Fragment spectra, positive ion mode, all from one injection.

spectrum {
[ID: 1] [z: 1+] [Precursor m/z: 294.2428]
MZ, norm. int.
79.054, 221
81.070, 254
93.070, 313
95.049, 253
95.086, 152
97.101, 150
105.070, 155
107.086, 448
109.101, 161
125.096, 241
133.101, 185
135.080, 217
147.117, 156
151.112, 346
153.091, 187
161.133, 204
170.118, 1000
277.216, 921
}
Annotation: Ion formula C18H32NO2+; adduct and structure open. Estimated probability 0.98. Elutes at 10.2 min.
Peaks:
- 277.216 C18H29O2+ (loss of NH3)
- 170.118 C9H16NO2+
- 161.133 C12H17+
- 153.091 C9H13O2+
- 151.112 C10H15O+
- 147.117 C11H15+
- 135.080 C9H11O+
- 133.101 C10H13+
- 125.096 C8H13O+
- 109.101 C8H13+
- 107.086 C8H11+
- 105.070 C8H9+
- 97.101 C7H13+
- 95.086 C7H11+
- 95.049 C6H7O+
- 93.070 C7H9+
- 81.070 C6H9+
- 79.054 C6H7+

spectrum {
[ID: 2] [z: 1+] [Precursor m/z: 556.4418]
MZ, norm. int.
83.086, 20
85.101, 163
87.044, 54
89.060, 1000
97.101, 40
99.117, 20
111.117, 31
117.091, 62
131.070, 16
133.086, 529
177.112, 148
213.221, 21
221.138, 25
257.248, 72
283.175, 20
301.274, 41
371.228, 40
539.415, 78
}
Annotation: Ion formula C28H62NO9+; adduct and structure open. Class: Organooxygen compounds. Estimated probability 1.00. Elutes at 10.2 min.
Peaks:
- 539.415 C28H59O9+ (loss of NH3)
- 371.228 C16H35O9+
- 301.274 C18H37O3+
- 257.248 C16H33O2+
- 177.112 C8H17O4+
- 133.086 C6H13O3+
- 117.091 C6H13O2+
- 97.101 C7H13+
- 89.060 C4H9O2+
- 87.044 C4H7O2+
- 85.101 C6H13+

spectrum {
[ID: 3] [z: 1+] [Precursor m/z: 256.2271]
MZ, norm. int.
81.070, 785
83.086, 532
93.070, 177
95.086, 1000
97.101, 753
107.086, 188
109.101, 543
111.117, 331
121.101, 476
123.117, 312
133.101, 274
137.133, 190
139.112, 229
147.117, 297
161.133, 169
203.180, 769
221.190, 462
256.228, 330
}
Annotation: Ion formula C15H30NO2+; adduct and structure open. Estimated probability 0.99. Elutes at 10.2 min.
Peaks:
- 256.228 C15H30NO2+ (precursor)
- 221.190 C15H25O+ (loss of H2O + NH3)
- 203.180 C15H23+ (loss of 2 H2O + NH3)
- 161.133 C12H17+ (loss of C3H13NO2)
- 139.112 C9H15O+
- 137.133 C10H17+
- 133.101 C10H13+
- 123.117 C9H15+
- 121.101 C9H13+
- 111.117 C8H15+
- 109.101 C8H13+
- 107.086 C8H11+
- 97.101 C7H13+
- 95.086 C7H11+
- 93.070 C7H9+
- 83.086 C6H11+
- 81.070 C6H9+

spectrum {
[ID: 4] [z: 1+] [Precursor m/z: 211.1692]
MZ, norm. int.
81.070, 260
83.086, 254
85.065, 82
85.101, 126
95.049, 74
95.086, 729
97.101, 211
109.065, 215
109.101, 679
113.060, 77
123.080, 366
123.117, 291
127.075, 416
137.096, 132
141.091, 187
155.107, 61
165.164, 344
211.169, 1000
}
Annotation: Ion C13H23O2+, likely [M+H]+ of C13H22O2; structure open. Estimated probability 0.99. Elutes at 10.2 min.
Peaks:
- 211.169 C13H23O2+ (precursor)
- 165.164 C12H21+ (loss of CH2O2)
- 155.107 C9H15O2+ (loss of C4H8)
- 141.091 C8H13O2+ (loss of C5H10)
- 137.096 C9H13O+ (loss of C4H10O)
- 127.075 C7H11O2+ (loss of C6H12)
- 123.117 C9H15+ (loss of C4H8O2)
- 123.080 C8H11O+ (loss of C5H12O)
- 113.060 C6H9O2+ (loss of C7H14)
- 109.101 C8H13+
- 109.065 C7H9O+
- 97.101 C7H13+
- 95.086 C7H11+
- 95.049 C6H7O+
- 85.101 C6H13+
- 85.065 C5H9O+
- 83.086 C6H11+
- 81.070 C6H9+

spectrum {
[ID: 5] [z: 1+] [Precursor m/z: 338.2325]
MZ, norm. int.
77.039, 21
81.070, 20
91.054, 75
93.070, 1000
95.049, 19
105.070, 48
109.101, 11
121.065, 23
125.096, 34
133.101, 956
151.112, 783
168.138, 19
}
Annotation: Ion formula C19H32NO4+; adduct and structure open. Estimated probability 1.00. Elutes at 10.2 min.
Peaks:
- 151.112 C10H15O+
- 133.101 C10H13+
- 105.070 C8H9+
- 93.070 C7H9+
- 91.054 C7H7+

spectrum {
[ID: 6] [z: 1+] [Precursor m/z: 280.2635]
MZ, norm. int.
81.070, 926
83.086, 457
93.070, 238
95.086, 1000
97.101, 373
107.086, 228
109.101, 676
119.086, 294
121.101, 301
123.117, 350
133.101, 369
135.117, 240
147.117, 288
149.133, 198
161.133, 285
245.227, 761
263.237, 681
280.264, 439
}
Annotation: Ion formula C18H34NO+; adduct and structure open. Class: Fatty Acyls. Estimated probability 0.99. Elutes at 10.2 min.
Peaks:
- 280.264 C18H34NO+ (precursor)
- 263.237 C18H31O+ (loss of NH3)
- 245.227 C18H29+ (loss of H2O + NH3)
- 149.133 C11H17+
- 147.117 C11H15+
- 135.117 C10H15+
- 133.101 C10H13+
- 123.117 C9H15+
- 121.101 C9H13+
- 119.086 C9H11+
- 109.101 C8H13+
- 107.086 C8H11+
- 97.101 C7H13+
- 95.086 C7H11+
- 93.070 C7H9+
- 83.086 C6H11+
- 81.070 C6H9+

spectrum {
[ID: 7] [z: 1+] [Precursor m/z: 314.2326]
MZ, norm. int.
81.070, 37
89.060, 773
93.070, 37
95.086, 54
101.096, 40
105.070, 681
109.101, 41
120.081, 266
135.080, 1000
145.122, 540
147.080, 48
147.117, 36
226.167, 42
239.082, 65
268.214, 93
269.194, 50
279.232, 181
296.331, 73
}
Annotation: Ion formula C17H32NO4+; adduct and structure open. Estimated probability 1.00. Elutes at 10.3 min.
Peaks:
- 147.080 C10H11O+
- 145.122 C8H17O2+
- 135.080 C9H11O+
- 109.101 C8H13+
- 105.070 C8H9+
- 95.086 C7H11+

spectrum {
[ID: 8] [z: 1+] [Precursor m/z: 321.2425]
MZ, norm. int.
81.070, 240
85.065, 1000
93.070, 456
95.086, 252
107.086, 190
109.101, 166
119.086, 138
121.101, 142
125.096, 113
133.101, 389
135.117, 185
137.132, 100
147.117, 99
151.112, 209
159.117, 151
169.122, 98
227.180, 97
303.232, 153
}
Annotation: Ion C20H33O3+, likely [M+H]+ of C20H32O3; structure open. Estimated probability 0.79. Elutes at 10.3 min.
Peaks:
- 303.232 C20H31O2+ (loss of H2O)
- 227.180 C17H23+ (loss of C3H10O3)
- 169.122 C10H17O2+
- 159.117 C12H15+
- 151.112 C10H15O+
- 147.117 C11H15+
- 137.132 C10H17+
- 135.117 C10H15+
- 133.101 C10H13+
- 125.096 C8H13O+
- 121.101 C9H13+
- 119.086 C9H11+
- 109.101 C8H13+
- 107.086 C8H11+
- 95.086 C7H11+
- 93.070 C7H9+
- 85.065 C5H9O+
- 81.070 C6H9+

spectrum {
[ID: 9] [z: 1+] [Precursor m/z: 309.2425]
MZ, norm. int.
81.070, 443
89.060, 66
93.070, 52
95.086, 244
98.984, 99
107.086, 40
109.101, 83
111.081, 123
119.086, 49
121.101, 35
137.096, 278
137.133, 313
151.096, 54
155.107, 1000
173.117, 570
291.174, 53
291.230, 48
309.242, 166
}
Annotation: Ion formula C19H33O3+; adduct and structure open. Estimated probability 0.99. Elutes at 10.3 min.
Peaks:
- 309.242 C19H33O3+ (precursor)
- 173.117 C9H17O3+
- 155.107 C9H15O2+
- 137.133 C10H17+
- 137.096 C9H13O+
- 119.086 C9H11+
- 111.081 C7H11O+
- 109.101 C8H13+
- 107.086 C8H11+
- 95.086 C7H11+
- 93.070 C7H9+
- 81.070 C6H9+

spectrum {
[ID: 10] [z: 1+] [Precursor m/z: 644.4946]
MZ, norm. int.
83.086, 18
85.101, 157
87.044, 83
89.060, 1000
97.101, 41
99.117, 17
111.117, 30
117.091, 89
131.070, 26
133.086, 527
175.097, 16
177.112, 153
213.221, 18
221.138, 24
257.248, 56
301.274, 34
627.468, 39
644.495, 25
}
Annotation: Level 3: related to the [M+NH4]+ ion of Polidocanol, CCCCCCCCCCCCOCCOCCOCCOCCOCCOCCOCCOCCOCCO, with +C2H4O (+44.0262 Da). That gives C32H66O11 ([M+NH4]+). The link is tentative. Elutes at 10.3 min.
Peaks:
- 644.495 C32H70NO11+ (precursor)
- 627.468 C32H67O11+ (loss of NH3)
- 301.274 C18H37O3+
- 257.248 C16H33O2+
- 221.138 C10H21O5+
- 213.221 C14H29O+
- 177.112 C8H17O4+
- 175.097 C8H15O4+
- 133.086 C6H13O3+
- 131.070 C6H11O3+
- 117.091 C6H13O2+
- 111.117 C8H15+
- 99.117 C7H15+
- 97.101 C7H13+
- 89.060 C4H9O2+
- 87.044 C4H7O2+
- 85.101 C6H13+
- 83.086 C6H11+

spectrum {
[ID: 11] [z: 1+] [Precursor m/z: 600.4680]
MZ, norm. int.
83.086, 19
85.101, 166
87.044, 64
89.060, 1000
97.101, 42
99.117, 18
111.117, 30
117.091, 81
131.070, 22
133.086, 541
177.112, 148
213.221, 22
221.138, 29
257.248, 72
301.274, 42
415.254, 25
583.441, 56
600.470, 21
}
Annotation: Ion formula C30H66NO10+; adduct and structure open. Class: Organooxygen compounds. Estimated probability 1.00. Elutes at 10.4 min.
Peaks:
- 600.470 C30H66NO10+ (precursor)
- 583.441 C30H63O10+ (loss of NH3)
- 301.274 C18H37O3+
- 257.248 C16H33O2+
- 177.112 C8H17O4+
- 133.086 C6H13O3+
- 117.091 C6H13O2+
- 97.101 C7H13+
- 89.060 C4H9O2+
- 87.044 C4H7O2+
- 85.101 C6H13+

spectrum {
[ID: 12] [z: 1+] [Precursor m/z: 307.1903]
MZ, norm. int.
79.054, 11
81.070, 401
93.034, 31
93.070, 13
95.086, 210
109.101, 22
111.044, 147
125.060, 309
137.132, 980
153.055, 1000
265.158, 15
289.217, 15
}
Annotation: Ion C18H27O4+, likely [M+H]+ of C18H26O4; structure open. Estimated probability 0.95. Elutes at 10.4 min.
Peaks:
- 153.055 C8H9O3+
- 137.132 C10H17+
- 125.060 C7H9O2+
- 111.044 C6H7O2+
- 95.086 C7H11+
- 81.070 C6H9+

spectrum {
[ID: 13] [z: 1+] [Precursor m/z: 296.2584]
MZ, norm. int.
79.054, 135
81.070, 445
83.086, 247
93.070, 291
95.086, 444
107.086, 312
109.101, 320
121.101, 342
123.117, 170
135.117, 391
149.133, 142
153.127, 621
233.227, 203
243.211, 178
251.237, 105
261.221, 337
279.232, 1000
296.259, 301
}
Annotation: Ion formula C18H34NO2+; adduct and structure open. Estimated probability 1.00. Elutes at 10.4 min.
Peaks:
- 296.259 C18H34NO2+ (precursor)
- 279.232 C18H31O2+ (loss of NH3)
- 261.221 C18H29O+ (loss of H2O + NH3)
- 251.237 C17H31O+ (loss of CH3NO)
- 243.211 C18H27+ (loss of 2 H2O + NH3)
- 233.227 C17H29+ (loss of CH5NO2)
- 153.127 C10H17O+
- 149.133 C11H17+
- 135.117 C10H15+
- 123.117 C9H15+
- 121.101 C9H13+
- 109.101 C8H13+
- 107.086 C8H11+
- 95.086 C7H11+
- 93.070 C7H9+
- 83.086 C6H11+
- 81.070 C6H9+
- 79.054 C6H7+

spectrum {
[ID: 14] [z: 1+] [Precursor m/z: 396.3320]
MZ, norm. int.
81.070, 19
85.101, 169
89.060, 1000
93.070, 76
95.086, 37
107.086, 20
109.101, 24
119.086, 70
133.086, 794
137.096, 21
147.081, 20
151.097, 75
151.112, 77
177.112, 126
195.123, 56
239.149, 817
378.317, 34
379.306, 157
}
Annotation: Ion C20H46NO6+, likely [M+NH4]+ of C20H42O6; structure open. Estimated probability 0.94. Elutes at 10.4 min.
Peaks:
- 379.306 C20H43O6+ (loss of NH3)
- 239.149 C10H23O6+
- 195.123 C8H19O5+
- 177.112 C8H17O4+
- 151.112 C10H15O+
- 151.097 C6H15O4+
- 133.086 C6H13O3+
- 119.086 C9H11+
- 93.070 C7H9+
- 89.060 C4H9O2+
- 85.101 C6H13+
Ranked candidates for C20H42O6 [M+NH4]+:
- 2-[2-[2-[2-(2-decoxyethoxy)ethoxy]ethoxy]ethoxy]ethanol, CCCCCCCCCCOCCOCCOCCOCCOCCO (0.52)
- CCCCC(C)CCCCOCCOCCOCCOCCOCCO (0.06)
- CCCCCCC(C)CCOCCOCCOCCOCCOCCO (0.05)
- CC(C)CCCCCCCOCCOCCOCCOCCOCCO (0.04)
- CCCCCC(C)CCCOCCOCCOCCOCCOCCO (0.04)
- something else (0.29)

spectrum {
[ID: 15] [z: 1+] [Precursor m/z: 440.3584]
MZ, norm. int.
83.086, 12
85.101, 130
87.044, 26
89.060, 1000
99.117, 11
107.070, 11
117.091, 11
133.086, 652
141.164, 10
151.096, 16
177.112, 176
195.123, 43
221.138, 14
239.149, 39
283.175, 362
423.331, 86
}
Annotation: Ion C22H50NO7+, likely [M+NH4]+ of C22H46O7; structure open. Class: Organooxygen compounds. Estimated probability 0.98. Elutes at 10.4 min.
Peaks:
- 423.331 C22H47O7+ (loss of NH3)
- 283.175 C12H27O7+
- 195.123 C8H19O5+
- 177.112 C8H17O4+
- 133.086 C6H13O3+
- 89.060 C4H9O2+
- 85.101 C6H13+
Ranked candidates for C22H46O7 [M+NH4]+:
- CCCCCCCCCCOCCOCCOCCOCCOCCOCCO (0.45)
- CC(C)CCCCCCCOCCOCCOCCOCCOCCOCCO (0.06)
- something else (0.49)

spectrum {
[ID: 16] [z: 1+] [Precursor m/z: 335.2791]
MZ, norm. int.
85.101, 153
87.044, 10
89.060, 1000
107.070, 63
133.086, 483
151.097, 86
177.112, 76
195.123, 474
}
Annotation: Ion formula C18H39O5+; adduct and structure open. Class: Organooxygen compounds. Estimated probability 1.00. Elutes at 10.4 min.
Peaks:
- 195.123 C8H19O5+
- 151.097 C6H15O4+
- 107.070 C4H11O3+
- 85.101 C6H13+

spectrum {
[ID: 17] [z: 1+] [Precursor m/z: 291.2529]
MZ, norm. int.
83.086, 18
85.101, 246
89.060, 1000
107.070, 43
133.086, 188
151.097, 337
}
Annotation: Ion C16H35O4+, likely [M+H]+ of C16H34O4; structure open. Estimated probability 1.00. Elutes at 10.4 min.
Peaks:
- 151.097 C6H15O4+
- 107.070 C4H11O3+
- 85.101 C6H13+
Ranked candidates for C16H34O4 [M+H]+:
- 2-[2-(2-decoxyethoxy)ethoxy]ethanol, CCCCCCCCCCOCCOCCOCCO (0.30)
- 2-[2-[2-(8-methylnonoxy)ethoxy]ethoxy]ethanol, CC(C)CCCCCCCOCCOCCOCCO (0.16)
- 2-[2-[2-(7-methylnonoxy)ethoxy]ethoxy]ethanol, CCC(C)CCCCCCOCCOCCOCCO (0.06)
- 2-[2-[2-(3-methylnonoxy)ethoxy]ethoxy]ethanol, CCCCCCC(C)CCOCCOCCOCCO (0.06)
- something else (0.42)

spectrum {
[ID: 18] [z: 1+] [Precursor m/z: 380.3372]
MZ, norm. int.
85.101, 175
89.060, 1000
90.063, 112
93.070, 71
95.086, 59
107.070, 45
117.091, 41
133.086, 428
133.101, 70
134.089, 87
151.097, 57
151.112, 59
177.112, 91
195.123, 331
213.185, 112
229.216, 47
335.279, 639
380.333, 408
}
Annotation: [M+NH4]+ of C20H42O5: 3,6,9,12-Tetraoxatetracosan-1-ol, CCCCCCCCCCCCOCCOCCOCCOCCO, or an isomer much like it. Class: Organooxygen compounds. Estimated probability 0.90. Elutes at 10.5 min.
Peaks:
- 380.333 C20H46NO5+ (precursor)
- 335.279 C18H39O5+ (loss of C2H7N)
- 195.123 C8H19O5+
- 151.112 C10H15O+
- 151.097 C6H15O4+
- 133.101 C10H13+
- 117.091 C6H13O2+
- 107.070 C4H11O3+
- 95.086 C7H11+
- 93.070 C7H9+
- 85.101 C6H13+
Ranked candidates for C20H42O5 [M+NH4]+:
- 3,6,9,12-Tetraoxatetracosan-1-ol, CCCCCCCCCCCCOCCOCCOCCOCCO (0.28)
- something else (0.72)

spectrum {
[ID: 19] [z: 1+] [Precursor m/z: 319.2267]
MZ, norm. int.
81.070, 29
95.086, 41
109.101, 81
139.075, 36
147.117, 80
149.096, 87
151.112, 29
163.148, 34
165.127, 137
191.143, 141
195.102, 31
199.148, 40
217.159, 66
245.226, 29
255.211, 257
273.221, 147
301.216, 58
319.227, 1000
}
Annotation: Ion C20H31O3+, likely [M+H]+ of C20H30O3; structure open. Class: Prenol lipids. Estimated probability 0.95. Elutes at 10.5 min.
Peaks:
- 319.227 C20H31O3+ (precursor)
- 301.216 C20H29O2+ (loss of H2O)
- 273.221 C19H29O+ (loss of CH2O2)
- 255.211 C19H27+ (loss of CH2O2 + H2O)
- 245.226 C18H29+ (loss of C2H2O3)
- 217.159 C15H21O+
- 199.148 C15H19+
- 195.102 C11H15O3+
- 191.143 C13H19O+
- 165.127 C11H17O+
- 163.148 C12H19+
- 151.112 C10H15O+
- 149.096 C10H13O+
- 147.117 C11H15+
- 139.075 C8H11O2+
- 109.101 C8H13+
- 95.086 C7H11+
- 81.070 C6H9+

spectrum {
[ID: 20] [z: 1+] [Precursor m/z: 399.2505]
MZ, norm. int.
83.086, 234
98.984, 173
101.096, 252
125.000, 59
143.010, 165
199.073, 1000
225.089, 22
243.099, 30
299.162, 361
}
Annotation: Level 2: Tri(butoxyethyl)phosphate | C18H39O7P | [M+H]+ | CCCCOCCOP(=O)(OCCOCCCC)OCCOCCCC No standard was run, so an isomer is possible. Class: Organic acids and derivatives > Organic phosphoric acids and derivatives. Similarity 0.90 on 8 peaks. Elutes at 10.5 min.
Peaks:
- 299.162 C12H28O6P+
- 243.099 C8H20O6P+
- 225.089 C8H18O5P+
- 199.073 C6H16O5P+
- 143.010 C2H8O5P+
- 125.000 C2H6O4P+
- 101.096 C6H13O+
- 98.984 H4O4P+
- 83.086 C6H11+

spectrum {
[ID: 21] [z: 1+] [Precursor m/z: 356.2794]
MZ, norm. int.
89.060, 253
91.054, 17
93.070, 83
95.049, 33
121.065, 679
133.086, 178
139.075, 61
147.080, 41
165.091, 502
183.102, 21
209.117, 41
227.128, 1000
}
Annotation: Ion formula C20H38NO4+; adduct and structure open. Class: Benzene and substituted derivatives. Estimated probability 1.00. Elutes at 10.5 min.
Peaks:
- 227.128 C12H19O4+
- 165.091 C10H13O2+
- 147.080 C10H11O+
- 139.075 C8H11O2+
- 121.065 C8H9O+
- 93.070 C7H9+

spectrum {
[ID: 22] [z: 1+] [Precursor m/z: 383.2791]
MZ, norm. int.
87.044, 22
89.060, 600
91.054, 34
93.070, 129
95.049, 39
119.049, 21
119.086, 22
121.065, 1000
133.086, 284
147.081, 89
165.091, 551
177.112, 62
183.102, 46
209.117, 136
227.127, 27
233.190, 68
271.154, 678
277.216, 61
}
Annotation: Ion formula C22H39O5+; adduct and structure open. Class: Benzene and substituted derivatives. Possibly formed in the source. Estimated probability 1.00. Elutes at 10.5 min.
Peaks:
- 277.216 C18H29O2+
- 271.154 C14H23O5+
- 233.190 C16H25O+
- 209.117 C12H17O3+
- 183.102 C10H15O3+
- 165.091 C10H13O2+
- 147.081 C10H11O+
- 121.065 C8H9O+
- 93.070 C7H9+

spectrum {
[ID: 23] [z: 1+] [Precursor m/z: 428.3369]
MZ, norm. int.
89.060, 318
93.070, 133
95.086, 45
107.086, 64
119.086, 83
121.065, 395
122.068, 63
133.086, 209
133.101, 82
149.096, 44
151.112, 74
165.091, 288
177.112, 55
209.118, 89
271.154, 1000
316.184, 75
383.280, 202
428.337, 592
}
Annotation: Ion C24H46NO5+, likely [M+NH4]+ of C24H42O5; structure open. Class: Benzene and substituted derivatives. Estimated probability 0.94. Elutes at 10.5 min.
Peaks:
- 428.337 C24H46NO5+ (precursor)
- 383.280 C22H39O5+ (loss of C2H7N)
- 271.154 C14H23O5+
- 209.118 C12H17O3+
- 165.091 C10H13O2+
- 151.112 C10H15O+
- 149.096 C10H13O+
- 133.101 C10H13+
- 121.065 C8H9O+
- 119.086 C9H11+
- 107.086 C8H11+
- 95.086 C7H11+
- 93.070 C7H9+
Ranked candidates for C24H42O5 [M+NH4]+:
- CCOCCOCCOCCOCCOc1ccc(C(C)(C)CC(C)(C)C)cc1 (0.30)
- something else (0.70)

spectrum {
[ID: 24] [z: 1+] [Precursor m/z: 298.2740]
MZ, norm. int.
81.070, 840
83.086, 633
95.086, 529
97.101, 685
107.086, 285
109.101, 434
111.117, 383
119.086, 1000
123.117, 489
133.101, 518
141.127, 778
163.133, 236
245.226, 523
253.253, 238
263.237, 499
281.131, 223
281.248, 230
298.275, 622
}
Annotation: Ion formula C18H36NO2+; adduct and structure open. Class: Fatty Acyls. Estimated probability 1.00. Elutes at 10.5 min.
Peaks:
- 298.275 C18H36NO2+ (precursor)
- 281.248 C18H33O2+ (loss of NH3)
- 263.237 C18H31O+ (loss of H2O + NH3)
- 253.253 C17H33O+ (loss of CH3NO)
- 245.226 C18H29+ (loss of 2 H2O + NH3)
- 141.127 C9H17O+
- 133.101 C10H13+
- 123.117 C9H15+
- 119.086 C9H11+
- 111.117 C8H15+
- 109.101 C8H13+
- 107.086 C8H11+
- 97.101 C7H13+
- 95.086 C7H11+
- 83.086 C6H11+
- 81.070 C6H9+

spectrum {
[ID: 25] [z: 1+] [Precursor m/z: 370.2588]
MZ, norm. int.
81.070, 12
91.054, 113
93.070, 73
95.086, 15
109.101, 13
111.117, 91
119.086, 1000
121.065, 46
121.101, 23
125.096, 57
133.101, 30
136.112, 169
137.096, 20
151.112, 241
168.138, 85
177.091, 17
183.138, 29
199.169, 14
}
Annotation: Ion formula C20H36NO5+; adduct and structure open. Estimated probability 0.97. Elutes at 10.6 min.
Peaks:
- 168.138 C10H18NO+
- 151.112 C10H15O+
- 125.096 C8H13O+
- 121.065 C8H9O+
- 119.086 C9H11+
- 111.117 C8H15+
- 93.070 C7H9+
- 91.054 C7H7+

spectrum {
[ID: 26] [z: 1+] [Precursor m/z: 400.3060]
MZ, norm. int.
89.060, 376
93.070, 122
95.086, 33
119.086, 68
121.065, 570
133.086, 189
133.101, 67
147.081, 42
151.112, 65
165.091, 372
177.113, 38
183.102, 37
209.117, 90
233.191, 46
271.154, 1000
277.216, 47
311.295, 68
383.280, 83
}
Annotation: Ion formula C22H42NO5+; adduct and structure open. Estimated probability 1.00. Elutes at 10.6 min.
Peaks:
- 383.280 C22H39O5+ (loss of NH3)
- 311.295 C20H39O2+ (loss of C2H3NO3)
- 271.154 C14H23O5+
- 209.117 C12H17O3+
- 165.091 C10H13O2+
- 151.112 C10H15O+
- 147.081 C10H11O+
- 133.101 C10H13+
- 121.065 C8H9O+
- 119.086 C9H11+
- 93.070 C7H9+

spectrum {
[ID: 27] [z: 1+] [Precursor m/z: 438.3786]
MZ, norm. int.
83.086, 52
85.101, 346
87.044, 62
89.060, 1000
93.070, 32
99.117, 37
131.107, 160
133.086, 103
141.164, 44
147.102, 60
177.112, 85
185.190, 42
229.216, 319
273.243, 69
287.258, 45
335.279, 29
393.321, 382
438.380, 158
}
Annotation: Ion C23H52NO6+, likely [M+NH4]+ of C23H48O6; structure open. Class: Organooxygen compounds. Estimated probability 0.99. Elutes at 10.7 min.
Peaks:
- 438.380 C23H52NO6+ (precursor)
- 393.321 C21H45O6+ (loss of C2H7N)
- 229.216 C14H29O2+
- 185.190 C12H25O+
- 147.102 C7H15O3+
- 141.164 C10H21+
- 131.107 C7H15O2+
- 87.044 C4H7O2+
- 85.101 C6H13+
- 83.086 C6H11+

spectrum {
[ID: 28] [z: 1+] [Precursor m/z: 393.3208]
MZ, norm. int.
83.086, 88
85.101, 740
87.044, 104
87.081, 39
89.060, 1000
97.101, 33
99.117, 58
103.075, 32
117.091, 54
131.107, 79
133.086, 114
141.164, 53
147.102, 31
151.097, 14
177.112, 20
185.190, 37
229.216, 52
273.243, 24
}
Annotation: Ion C21H45O6+, likely [M+H]+ of C21H44O6; structure open. Class: Organooxygen compounds. Estimated probability 0.99. Elutes at 10.7 min.
Peaks:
- 229.216 C14H29O2+
- 141.164 C10H21+
- 131.107 C7H15O2+
- 117.091 C6H13O2+
- 99.117 C7H15+
- 87.044 C4H7O2+
- 85.101 C6H13+
- 83.086 C6H11+

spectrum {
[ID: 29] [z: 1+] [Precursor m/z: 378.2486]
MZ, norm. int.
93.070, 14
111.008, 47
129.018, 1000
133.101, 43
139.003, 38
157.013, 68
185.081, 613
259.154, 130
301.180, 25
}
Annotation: Tributyl citrate, C18H32O7, [M+NH4]+, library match (level 2). SMILES CCCCOC(=O)CC(O)(CC(=O)OCCCC)C(=O)OCCCC. Class: Organic acids and derivatives > Carboxylic acids and derivatives. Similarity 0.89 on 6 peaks. Elutes at 10.8 min.
Peaks:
- 259.154 C13H23O5+
- 185.081 C9H13O4+
- 157.013 C6H5O5+
- 129.018 C5H5O4+
- 111.008 C5H3O3+

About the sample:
Source given for the study: environmental samples
Instrument: Q Exactive
Study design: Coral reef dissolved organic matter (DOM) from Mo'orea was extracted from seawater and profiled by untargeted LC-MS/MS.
Method: Q Exactive LC-MS/MS, PPL extract
Setting: coral reef, Mo'orea
Material: seawater DOM (PPL extract)
Dataset: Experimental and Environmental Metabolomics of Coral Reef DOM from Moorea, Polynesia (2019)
